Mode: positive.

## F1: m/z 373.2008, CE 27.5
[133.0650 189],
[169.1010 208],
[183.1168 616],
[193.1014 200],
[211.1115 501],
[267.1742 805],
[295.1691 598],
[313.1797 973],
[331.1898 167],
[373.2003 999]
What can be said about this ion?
Composition C22H29O5+; not identified further. Confidence 1.00.
Annotated peaks: 133.0650 C9H9O+ | 169.1010 C13H13+ | 183.1168 C14H15+ | 193.1014 C15H13+ | 211.1115 C15H15O+ | 267.1742 C19H23O+ | 295.1691 C20H23O2+ (C2H6O3 lost) | 313.1797 C20H25O3+ (C2H4O2 lost) | 331.1898 C20H27O4+ (C2H2O lost) | 373.2003 C22H29O5+ precursor

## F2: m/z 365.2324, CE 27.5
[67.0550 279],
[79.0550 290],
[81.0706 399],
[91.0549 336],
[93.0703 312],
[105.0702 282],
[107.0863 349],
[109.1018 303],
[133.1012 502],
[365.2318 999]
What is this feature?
Composition C21H33O5+; not identified further. Confidence 1.00.
Annotated peaks: 67.0550 C5H7+ | 79.0550 C6H7+ | 81.0706 C6H9+ | 91.0549 C7H7+ | 93.0703 C7H9+ | 105.0702 C8H9+ | 107.0863 C8H11+ | 109.1018 C8H13+ | 133.1012 C10H13+ | 365.2318 C21H33O5+ precursor

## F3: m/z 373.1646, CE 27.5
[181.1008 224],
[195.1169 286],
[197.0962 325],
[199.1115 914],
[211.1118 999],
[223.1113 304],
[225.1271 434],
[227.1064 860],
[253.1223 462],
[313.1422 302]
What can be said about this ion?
Composition C21H25O6+; not identified further. Confidence 1.00.
Annotated peaks: 181.1008 C14H13+ | 195.1169 C15H15+ | 197.0962 C14H13O+ | 199.1115 C14H15O+ | 211.1118 C15H15O+ | 223.1113 C16H15O+ | 225.1271 C16H17O+ | 227.1064 C15H15O2+ | 253.1223 C17H17O2+

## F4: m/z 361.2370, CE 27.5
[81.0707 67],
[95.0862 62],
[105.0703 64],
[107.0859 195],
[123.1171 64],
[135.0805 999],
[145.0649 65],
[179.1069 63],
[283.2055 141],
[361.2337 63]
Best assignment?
C22H33O4+; most likely C22H32O4 as [M+H]+. No structure assigned. Class: Prenol lipids. Confidence 0.95.
Annotated peaks: 81.0707 C6H9+ | 95.0862 C7H11+ | 105.0703 C8H9+ | 107.0859 C8H11+ | 123.1171 C9H15+ | 135.0805 C9H11O+ | 145.0649 C10H9O+ | 179.1069 C11H15O2+ | 283.2055 C20H27O+ (C2H6O3 lost) | 361.2337 C22H33O4+ precursor

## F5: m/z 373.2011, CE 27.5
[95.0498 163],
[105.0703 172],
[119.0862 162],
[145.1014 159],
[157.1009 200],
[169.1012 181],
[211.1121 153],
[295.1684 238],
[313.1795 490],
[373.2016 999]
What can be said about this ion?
Composition C22H29O5+; not identified further. Confidence 1.00.
Annotated peaks: 95.0498 C6H7O+ | 105.0703 C8H9+ | 119.0862 C9H11+ | 145.1014 C11H13+ | 157.1009 C12H13+ | 169.1012 C13H13+ | 211.1121 C15H15O+ | 313.1795 C20H25O3+ (C2H4O2 lost) | 373.2016 C22H29O5+ precursor

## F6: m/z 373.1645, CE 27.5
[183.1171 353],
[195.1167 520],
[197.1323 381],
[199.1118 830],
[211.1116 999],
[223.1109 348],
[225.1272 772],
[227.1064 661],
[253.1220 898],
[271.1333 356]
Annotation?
Composition C21H25O6+; not identified further. Confidence 1.00.
Annotated peaks: 183.1171 C14H15+ | 195.1167 C15H15+ | 197.1323 C15H17+ | 199.1118 C14H15O+ | 211.1116 C15H15O+ | 225.1272 C16H17O+ | 227.1064 C15H15O2+ | 253.1220 C17H17O2+ | 271.1333 C17H19O3+

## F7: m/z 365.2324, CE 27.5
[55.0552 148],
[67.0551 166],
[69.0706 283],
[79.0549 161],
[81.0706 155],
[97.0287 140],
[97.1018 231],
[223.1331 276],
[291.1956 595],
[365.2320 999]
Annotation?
Composition C21H33O5+; not identified further. Confidence 0.99.
Annotated peaks: 55.0552 C4H7+ | 67.0551 C5H7+ | 69.0706 C5H9+ | 79.0549 C6H7+ | 81.0706 C6H9+ | 97.0287 C5H5O2+ | 97.1018 C7H13+ | 223.1331 C13H19O3+ | 291.1956 C18H27O3+ (C3H6O2 lost) | 365.2320 C21H33O5+ precursor

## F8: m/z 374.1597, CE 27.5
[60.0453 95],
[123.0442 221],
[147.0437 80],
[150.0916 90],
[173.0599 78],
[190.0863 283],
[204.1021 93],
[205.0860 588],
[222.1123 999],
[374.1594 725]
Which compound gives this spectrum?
C20H24NO6+; most likely C20H23NO6 as [M+H]+. No structure assigned. Confidence 0.86.
Annotated peaks: 60.0453 C2H6NO+ | 123.0442 C7H7O2+ | 147.0437 C9H7O2+ | 150.0916 C9H12NO+ | 173.0599 C11H9O2+ | 190.0863 C11H12NO2+ | 204.1021 C12H14NO2+ | 205.0860 C12H13O3+ | 222.1123 C12H16NO3+ | 374.1594 C20H24NO6+ precursor

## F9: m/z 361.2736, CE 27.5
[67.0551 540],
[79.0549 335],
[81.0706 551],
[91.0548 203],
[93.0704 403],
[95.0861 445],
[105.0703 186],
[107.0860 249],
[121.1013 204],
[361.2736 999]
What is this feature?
Composition C23H37O3+; not identified further. Confidence 1.00.
Annotated peaks: 67.0551 C5H7+ | 79.0549 C6H7+ | 81.0706 C6H9+ | 91.0548 C7H7+ | 93.0704 C7H9+ | 95.0861 C7H11+ | 105.0703 C8H9+ | 107.0860 C8H11+ | 121.1013 C9H13+ | 361.2736 C23H37O3+ precursor

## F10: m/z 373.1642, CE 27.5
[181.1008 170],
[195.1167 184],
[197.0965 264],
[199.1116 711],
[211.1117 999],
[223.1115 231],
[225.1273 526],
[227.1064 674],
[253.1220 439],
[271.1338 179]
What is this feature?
Composition C21H25O6+; not identified further. Confidence 1.00.
Annotated peaks: 181.1008 C14H13+ | 195.1167 C15H15+ | 197.0965 C14H13O+ | 199.1116 C14H15O+ | 211.1117 C15H15O+ | 223.1115 C16H15O+ | 225.1273 C16H17O+ | 227.1064 C15H15O2+ | 253.1220 C17H17O2+ | 271.1338 C17H19O3+

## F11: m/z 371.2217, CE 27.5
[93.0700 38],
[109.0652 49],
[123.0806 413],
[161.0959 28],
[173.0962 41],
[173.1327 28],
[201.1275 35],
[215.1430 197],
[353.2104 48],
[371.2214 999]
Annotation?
Composition C23H31O4+; not identified further. Confidence 0.99.
Annotated peaks: 93.0700 C7H9+ | 109.0652 C7H9O+ | 123.0806 C8H11O+ | 161.0959 C11H13O+ | 173.0962 C12H13O+ | 173.1327 C13H17+ | 201.1275 C14H17O+ | 215.1430 C15H19O+ | 353.2104 C23H29O3+ (H2O lost) | 371.2214 C23H31O4+ precursor

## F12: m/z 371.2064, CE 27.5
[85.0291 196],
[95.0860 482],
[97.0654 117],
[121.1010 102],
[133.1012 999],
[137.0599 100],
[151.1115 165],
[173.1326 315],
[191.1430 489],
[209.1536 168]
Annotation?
Composition C19H31O7+; not identified further. Class: Prenol lipids. Confidence 1.00.
Annotated peaks: 85.0291 C4H5O2+ | 95.0860 C7H11+ | 97.0654 C6H9O+ | 121.1010 C9H13+ | 133.1012 C10H13+ | 137.0599 C8H9O2+ | 151.1115 C10H15O+ | 173.1326 C13H17+ | 191.1430 C13H19O+ | 209.1536 C13H21O2+

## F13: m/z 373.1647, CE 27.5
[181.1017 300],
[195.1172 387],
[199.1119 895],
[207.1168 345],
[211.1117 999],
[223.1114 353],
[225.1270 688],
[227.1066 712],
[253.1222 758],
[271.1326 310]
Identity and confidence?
Composition C21H25O6+; not identified further. Confidence 1.00.
Annotated peaks: 181.1017 C14H13+ | 195.1172 C15H15+ | 199.1119 C14H15O+ | 207.1168 C16H15+ | 211.1117 C15H15O+ | 223.1114 C16H15O+ | 225.1270 C16H17O+ | 227.1066 C15H15O2+ | 253.1222 C17H17O2+ | 271.1326 C17H19O3+

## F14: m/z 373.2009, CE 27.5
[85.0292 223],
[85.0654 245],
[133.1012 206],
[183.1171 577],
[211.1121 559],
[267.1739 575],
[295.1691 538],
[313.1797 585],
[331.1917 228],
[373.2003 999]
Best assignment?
Composition C22H29O5+; not identified further. Confidence 1.00.
Annotated peaks: 85.0292 C4H5O2+ | 85.0654 C5H9O+ | 133.1012 C10H13+ | 183.1171 C14H15+ | 211.1121 C15H15O+ | 267.1739 C19H23O+ | 295.1691 C20H23O2+ (C2H6O3 lost) | 313.1797 C20H25O3+ (C2H4O2 lost) | 331.1917 C20H27O4+ (C2H2O lost) | 373.2003 C22H29O5+ precursor

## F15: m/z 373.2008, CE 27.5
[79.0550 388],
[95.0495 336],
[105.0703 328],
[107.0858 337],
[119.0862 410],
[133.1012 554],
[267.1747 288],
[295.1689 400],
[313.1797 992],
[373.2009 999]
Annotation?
Composition C22H29O5+; not identified further. Confidence 0.99.
Annotated peaks: 79.0550 C6H7+ | 95.0495 C6H7O+ | 105.0703 C8H9+ | 107.0858 C8H11+ | 119.0862 C9H11+ | 133.1012 C10H13+ | 267.1747 C19H23O+ | 295.1689 C20H23O2+ (C2H6O3 lost) | 313.1797 C20H25O3+ (C2H4O2 lost) | 373.2009 C22H29O5+ precursor

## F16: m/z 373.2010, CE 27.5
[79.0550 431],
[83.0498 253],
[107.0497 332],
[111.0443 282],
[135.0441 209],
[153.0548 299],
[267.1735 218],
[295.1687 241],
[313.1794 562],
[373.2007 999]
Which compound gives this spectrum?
Composition C22H29O5+; not identified further. Confidence 1.00.
Annotated peaks: 79.0550 C6H7+ | 83.0498 C5H7O+ | 107.0497 C7H7O+ | 111.0443 C6H7O2+ | 135.0441 C8H7O2+ | 153.0548 C8H9O3+ | 295.1687 C20H23O2+ (C2H6O3 lost) | 313.1794 C20H25O3+ (C2H4O2 lost) | 373.2007 C22H29O5+ precursor

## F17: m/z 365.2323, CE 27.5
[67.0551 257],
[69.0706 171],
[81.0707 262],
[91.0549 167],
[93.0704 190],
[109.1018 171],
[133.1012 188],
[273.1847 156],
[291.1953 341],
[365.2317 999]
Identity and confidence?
Composition C21H33O5+; not identified further. Confidence 0.99.
Annotated peaks: 67.0551 C5H7+ | 69.0706 C5H9+ | 81.0707 C6H9+ | 91.0549 C7H7+ | 93.0704 C7H9+ | 109.1018 C8H13+ | 133.1012 C10H13+ | 273.1847 C18H25O2+ (C3H8O3 lost) | 291.1953 C18H27O3+ (C3H6O2 lost) | 365.2317 C21H33O5+ precursor

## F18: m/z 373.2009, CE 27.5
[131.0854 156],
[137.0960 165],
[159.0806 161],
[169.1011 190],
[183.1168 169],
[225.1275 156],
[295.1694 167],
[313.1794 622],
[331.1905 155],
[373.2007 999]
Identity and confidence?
Composition C22H29O5+; not identified further. Confidence 0.99.
Annotated peaks: 131.0854 C10H11+ | 137.0960 C9H13O+ | 159.0806 C11H11O+ | 169.1011 C13H13+ | 183.1168 C14H15+ | 225.1275 C16H17O+ | 295.1694 C20H23O2+ (C2H6O3 lost) | 313.1794 C20H25O3+ (C2H4O2 lost) | 331.1905 C20H27O4+ (C2H2O lost) | 373.2007 C22H29O5+ precursor

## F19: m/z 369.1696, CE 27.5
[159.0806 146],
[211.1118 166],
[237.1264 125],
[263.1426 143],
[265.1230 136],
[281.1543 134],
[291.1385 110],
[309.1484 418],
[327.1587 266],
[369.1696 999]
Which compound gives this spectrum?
Composition C22H25O5+; not identified further. Confidence 1.00.
Annotated peaks: 159.0806 C11H11O+ | 211.1118 C15H15O+ | 263.1426 C19H19O+ | 265.1230 C18H17O2+ | 281.1543 C19H21O2+ (C3H4O3 lost) | 291.1385 C20H19O2+ (C2H6O3 lost) | 309.1484 C20H21O3+ (C2H4O2 lost) | 327.1587 C20H23O4+ (C2H2O lost) | 369.1696 C22H25O5+ precursor

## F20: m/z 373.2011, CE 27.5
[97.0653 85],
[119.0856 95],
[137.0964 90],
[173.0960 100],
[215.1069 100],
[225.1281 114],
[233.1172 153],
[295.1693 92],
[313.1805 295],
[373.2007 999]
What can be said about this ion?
Composition C22H29O5+; not identified further. Confidence 1.00.
Annotated peaks: 97.0653 C6H9O+ | 119.0856 C9H11+ | 137.0964 C9H13O+ | 173.0960 C12H13O+ | 215.1069 C14H15O2+ | 225.1281 C16H17O+ | 233.1172 C14H17O3+ | 295.1693 C20H23O2+ (C2H6O3 lost) | 313.1805 C20H25O3+ (C2H4O2 lost) | 373.2007 C22H29O5+ precursor

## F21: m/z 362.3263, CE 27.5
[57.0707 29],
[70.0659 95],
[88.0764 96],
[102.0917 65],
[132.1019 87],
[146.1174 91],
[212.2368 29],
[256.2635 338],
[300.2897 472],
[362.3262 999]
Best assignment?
Composition C20H44NO4+; not identified further. Class: Organonitrogen compounds. Confidence 1.00.
Annotated peaks: 57.0707 C4H9+ | 70.0659 C4H8N+ | 88.0764 C4H10NO+ | 102.0917 C5H12NO+ | 132.1019 C6H14NO2+ | 146.1174 C7H16NO2+ | 212.2368 C14H30N+ | 256.2635 C16H34NO+ | 300.2897 C18H38NO2+ (C2H6O2 lost) | 362.3262 C20H44NO4+ precursor

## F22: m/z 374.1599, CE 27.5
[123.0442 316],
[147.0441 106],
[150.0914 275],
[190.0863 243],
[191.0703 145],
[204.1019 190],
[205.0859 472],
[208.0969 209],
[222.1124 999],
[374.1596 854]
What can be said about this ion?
Composition C20H24NO6+; not identified further. Class: Flavonoids. Confidence 1.00.
Annotated peaks: 123.0442 C7H7O2+ | 147.0441 C9H7O2+ | 150.0914 C9H12NO+ | 190.0863 C11H12NO2+ | 191.0703 C11H11O3+ | 204.1019 C12H14NO2+ | 205.0859 C12H13O3+ | 208.0969 C11H14NO3+ | 222.1124 C12H16NO3+ | 374.1596 C20H24NO6+ precursor

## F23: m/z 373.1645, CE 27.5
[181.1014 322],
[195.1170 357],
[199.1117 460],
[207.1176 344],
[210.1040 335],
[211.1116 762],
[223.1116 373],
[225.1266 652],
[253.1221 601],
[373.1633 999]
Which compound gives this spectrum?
Composition C21H25O6+; not identified further. Confidence 1.00.
Annotated peaks: 181.1014 C14H13+ | 195.1170 C15H15+ | 199.1117 C14H15O+ | 207.1176 C16H15+ | 210.1040 C15H14O+• | 211.1116 C15H15O+ | 223.1116 C16H15O+ | 225.1266 C16H17O+ | 253.1221 C17H17O2+ | 373.1633 C21H25O6+ precursor

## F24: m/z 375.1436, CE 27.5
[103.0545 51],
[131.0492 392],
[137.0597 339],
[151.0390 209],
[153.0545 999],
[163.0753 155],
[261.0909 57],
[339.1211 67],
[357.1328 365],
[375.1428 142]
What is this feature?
Composition C20H23O7+; not identified further. Class: Furanoid lignans. Confidence 1.00.
Annotated peaks: 103.0545 C8H7+ | 131.0492 C9H7O+ | 137.0597 C8H9O2+ | 151.0390 C8H7O3+ | 153.0545 C8H9O3+ | 163.0753 C10H11O2+ | 261.0909 C18H13O2+ | 357.1328 C20H21O6+ (H2O lost) | 375.1428 C20H23O7+ precursor

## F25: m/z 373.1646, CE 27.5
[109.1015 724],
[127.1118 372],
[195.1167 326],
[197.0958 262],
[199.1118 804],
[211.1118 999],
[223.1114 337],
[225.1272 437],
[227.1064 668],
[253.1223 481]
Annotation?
Composition C21H25O6+; not identified further. Confidence 1.00.
Annotated peaks: 109.1015 C8H13+ | 127.1118 C8H15O+ | 195.1167 C15H15+ | 197.0958 C14H13O+ | 199.1118 C14H15O+ | 211.1118 C15H15O+ | 223.1114 C16H15O+ | 225.1272 C16H17O+ | 227.1064 C15H15O2+ | 253.1223 C17H17O2+

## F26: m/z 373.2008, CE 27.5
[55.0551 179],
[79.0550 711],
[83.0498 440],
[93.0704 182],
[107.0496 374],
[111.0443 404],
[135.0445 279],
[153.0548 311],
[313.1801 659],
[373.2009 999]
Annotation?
Composition C22H29O5+; not identified further. Confidence 1.00.
Annotated peaks: 55.0551 C4H7+ | 79.0550 C6H7+ | 83.0498 C5H7O+ | 93.0704 C7H9+ | 107.0496 C7H7O+ | 111.0443 C6H7O2+ | 135.0445 C8H7O2+ | 153.0548 C8H9O3+ | 313.1801 C20H25O3+ (C2H4O2 lost) | 373.2009 C22H29O5+ precursor

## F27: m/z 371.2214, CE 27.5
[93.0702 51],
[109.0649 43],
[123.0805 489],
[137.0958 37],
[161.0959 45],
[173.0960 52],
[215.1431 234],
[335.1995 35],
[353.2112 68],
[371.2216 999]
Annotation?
Composition C23H31O4+; not identified further. Confidence 0.99.
Annotated peaks: 93.0702 C7H9+ | 109.0649 C7H9O+ | 123.0805 C8H11O+ | 137.0958 C9H13O+ | 161.0959 C11H13O+ | 173.0960 C12H13O+ | 215.1431 C15H19O+ | 353.2112 C23H29O3+ (H2O lost) | 371.2216 C23H31O4+ precursor

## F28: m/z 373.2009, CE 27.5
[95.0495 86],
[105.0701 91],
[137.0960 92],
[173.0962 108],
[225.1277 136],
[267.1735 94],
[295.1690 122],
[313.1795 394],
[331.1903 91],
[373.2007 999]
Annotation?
Composition C22H29O5+; not identified further. Confidence 1.00.
Annotated peaks: 95.0495 C6H7O+ | 105.0701 C8H9+ | 137.0960 C9H13O+ | 173.0962 C12H13O+ | 225.1277 C16H17O+ | 295.1690 C20H23O2+ (C2H6O3 lost) | 313.1795 C20H25O3+ (C2H4O2 lost) | 331.1903 C20H27O4+ (C2H2O lost) | 373.2007 C22H29O5+ precursor

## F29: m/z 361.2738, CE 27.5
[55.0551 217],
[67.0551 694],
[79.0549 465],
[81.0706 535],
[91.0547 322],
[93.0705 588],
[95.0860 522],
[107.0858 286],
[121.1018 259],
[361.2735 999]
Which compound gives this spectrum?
Composition C23H37O3+; not identified further. Confidence 1.00.
Annotated peaks: 55.0551 C4H7+ | 67.0551 C5H7+ | 79.0549 C6H7+ | 81.0706 C6H9+ | 91.0547 C7H7+ | 93.0705 C7H9+ | 95.0860 C7H11+ | 107.0858 C8H11+ | 121.1018 C9H13+ | 361.2735 C23H37O3+ precursor

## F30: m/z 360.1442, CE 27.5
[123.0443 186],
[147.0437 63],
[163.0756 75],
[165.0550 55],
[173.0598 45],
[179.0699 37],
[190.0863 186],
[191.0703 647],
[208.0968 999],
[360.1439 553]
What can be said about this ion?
C19H22NO6+; most likely C19H21NO6 as [M+H]+. No structure assigned. Class: Flavonoids. Confidence 0.97.
Ranked candidates for C19H21NO6 [M+H]+: 0.12 Oc1ccc(C2Oc3cc(O)c(C4CCCN4)c(O)c3CC2O)cc1O (in silico) | 0.03 Oc1ccc(C2Oc3c(c(O)cc(O)c3C3CCCN3)CC2O)cc1O (in silico) | 0.85 other
Annotated peaks: 123.0443 C7H7O2+ | 147.0437 C9H7O2+ | 163.0756 C10H11O2+ | 165.0550 C9H9O3+ | 173.0598 C11H9O2+ | 190.0863 C11H12NO2+ | 191.0703 C11H11O3+ | 208.0968 C11H14NO3+ | 360.1439 C19H22NO6+ precursor

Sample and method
Source given for the study: Taxus wallichiana var. chinensis
Instrument: Q Exactive
Dataset: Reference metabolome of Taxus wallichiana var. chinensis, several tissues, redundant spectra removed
